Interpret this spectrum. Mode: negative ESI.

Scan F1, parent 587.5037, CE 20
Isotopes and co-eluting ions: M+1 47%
205.1188 22
501.4899 41
503.4805 51 C34H63O2- (loss of C4H4O2)
504.4629 18
543.5131 267 C37H67O2- (loss of CO2)
544.5237 79
545.5124 32
569.4883 14
570.4860 9
587.5044 999 C38H67O4- (precursor)
Result: C38H67O4-; most likely C38H68O4 as [M-H]-. No structure assigned. RT 391 s.

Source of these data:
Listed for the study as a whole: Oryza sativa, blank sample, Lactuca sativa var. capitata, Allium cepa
Acquired on: Waters Xevo G2 Q-Tof
This injection: organism: Allium cepa; tissue: bulb
Project: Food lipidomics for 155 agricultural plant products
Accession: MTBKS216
